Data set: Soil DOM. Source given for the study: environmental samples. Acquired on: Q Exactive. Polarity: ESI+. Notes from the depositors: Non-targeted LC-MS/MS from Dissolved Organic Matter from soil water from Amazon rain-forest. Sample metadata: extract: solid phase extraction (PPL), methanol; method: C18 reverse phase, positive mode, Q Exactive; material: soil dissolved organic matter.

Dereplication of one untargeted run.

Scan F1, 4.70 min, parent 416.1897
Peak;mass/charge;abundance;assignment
1;117.090;329;C6H13O2+
2;167.070;327;C9H11O3+
3;177.090;300;C11H13O2+
4;215.106;310;C14H15O2+
5;257.117;360;C16H17O3+ (loss of C3H13NO6)
6;275.126;381;C16H19O4+ (loss of C3H11NO5)
7;285.111;330;C17H17O4+ (loss of C2H13NO5)
8;303.121;521;C17H19O5+ (loss of C2H11NO4)
9;317.137;514;C18H21O5+ (loss of CH9NO4)
10;321.095;434;C16H17O7+ (loss of C3H13NO2)
11;321.132;431;C17H21O6+ (loss of C2H9NO3)
12;331.116;300;C18H19O6+ (loss of CH11NO3)
13;335.111;365;C17H19O7+ (loss of C2H11NO2)
14;335.147;557;C18H23O6+ (loss of CH7NO3)
15;345.132;468;C19H21O6+ (loss of H9NO3)
16;349.094;431;
17;349.125;479;
18;363.104;437;
19;363.142;999;C19H23O7+ (loss of 2 H2O + NH3)
20;363.180;339;
21;381.115;568;
22;381.153;997;C19H25O8+ (loss of H2O + NH3)
Assignment: Likely formula C19H26O9 ([M+NH4]+, ion C19H30NO9+).

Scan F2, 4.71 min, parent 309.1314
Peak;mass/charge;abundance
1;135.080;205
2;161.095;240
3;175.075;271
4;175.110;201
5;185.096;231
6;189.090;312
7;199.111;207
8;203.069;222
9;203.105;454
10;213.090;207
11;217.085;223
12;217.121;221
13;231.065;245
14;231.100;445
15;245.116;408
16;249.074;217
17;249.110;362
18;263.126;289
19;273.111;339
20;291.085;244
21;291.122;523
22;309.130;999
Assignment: Unassigned.

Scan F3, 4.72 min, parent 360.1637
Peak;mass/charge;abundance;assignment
1;177.091;240;C11H13O2+ (loss of C5H13NO6)
2;181.085;217;C10H13O3+ (loss of C6H13NO5)
3;191.106;220;C12H15O2+ (loss of C4H11NO6)
4;205.085;292;
5;219.101;395;C13H15O3+ (loss of C3H11NO5)
6;223.095;213;C12H15O4+ (loss of C4H11NO4)
7;237.111;244;C13H17O4+ (loss of C3H9NO4)
8;247.095;366;C14H15O4+ (loss of C2H11NO4)
9;261.111;238;C15H17O4+ (loss of CH9NO4)
10;265.106;554;C14H17O5+ (loss of C2H9NO3)
11;275.090;258;C15H15O5+ (loss of CH11NO3)
12;279.121;525;C15H19O5+ (loss of CH7NO3)
13;289.142;234;
14;293.100;459;C15H17O6+ (loss of CH9NO2)
15;297.131;374;C15H21O6+ (loss of CH5NO2)
16;307.116;561;C16H19O6+ (loss of 2 H2O + NH3)
17;307.152;434;
18;311.111;356;C15H19O7+ (loss of CH7NO)
19;325.089;215;
20;325.127;999;C16H21O7+ (loss of H2O + NH3)
21;325.163;320;
22;343.138;327;C16H23O8+ (loss of NH3)
Assignment: Likely formula C16H22O8 ([M+NH4]+, ion C16H26NO8+).

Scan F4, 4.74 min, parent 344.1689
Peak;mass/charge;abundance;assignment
1;189.090;187;C12H13O2+ (loss of C4H13NO5)
2;203.106;278;C13H15O2+ (loss of C3H11NO5)
3;221.116;205;C13H17O3+ (loss of C3H9NO4)
4;231.100;329;C14H15O3+ (loss of C2H11NO4)
5;235.095;171;C13H15O4+ (loss of C3H11NO3)
6;245.116;219;C15H17O3+ (loss of CH9NO4)
7;249.075;220;C13H13O5+ (loss of C3H13NO2)
8;249.111;412;C14H17O4+ (loss of C2H9NO3)
9;263.126;468;C15H19O4+ (loss of CH7NO3)
10;267.121;204;C14H19O5+ (loss of C2H7NO2)
11;273.111;172;C16H17O4+ (loss of H9NO3)
12;277.105;305;C15H17O5+ (loss of CH9NO2)
13;281.101;194;C14H17O6+ (loss of C2H9NO)
14;281.137;287;C15H21O5+ (loss of CH5NO2)
15;291.121;600;C16H19O5+ (loss of 2 H2O + NH3)
16;291.157;237;
17;295.080;226;
18;295.116;270;C15H19O6+ (loss of CH7NO)
19;309.095;343;
20;309.131;999;C16H21O6+ (loss of H2O + NH3)
21;327.105;223;
22;327.142;413;C16H23O7+ (loss of NH3)
Assignment: Likely formula C16H22O7 ([M+NH4]+, ion C16H26NO7+).

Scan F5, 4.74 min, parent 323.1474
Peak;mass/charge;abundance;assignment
1;161.095;217;C11H13O+ (loss of C6H10O5)
2;175.075;233;C11H11O2+ (loss of C6H12O4)
3;189.090;273;C12H13O2+ (loss of C5H10O4)
4;199.111;250;C14H15O+ (loss of C3H8O5)
5;203.069;238;C12H11O3+ (loss of C5H12O3)
6;203.106;302;C13H15O2+ (loss of C4H8O4)
7;217.085;345;C13H13O3+ (loss of C4H10O3)
8;217.121;282;C14H17O2+ (loss of C3H6O4)
9;231.100;226;C14H15O3+ (loss of C3H8O3)
10;245.080;302;C14H13O4+ (loss of C3H10O2)
11;245.116;404;C15H17O3+ (loss of C2H6O3)
12;259.132;372;C16H19O3+ (loss of CH2O2 + H2O)
13;263.089;285;C14H15O5+ (loss of C3H8O)
14;263.125;269;
15;277.106;240;C15H17O5+ (loss of C2H6O)
16;277.140;250;
17;287.126;375;C17H19O4+ (loss of 2 H2O)
18;291.086;219;
19;305.065;245;
20;305.101;306;
21;305.137;611;C17H21O5+ (loss of H2O)
22;323.146;999;C17H23O6+ precursor
Assignment: Composition C17H23O6+; not identified further.
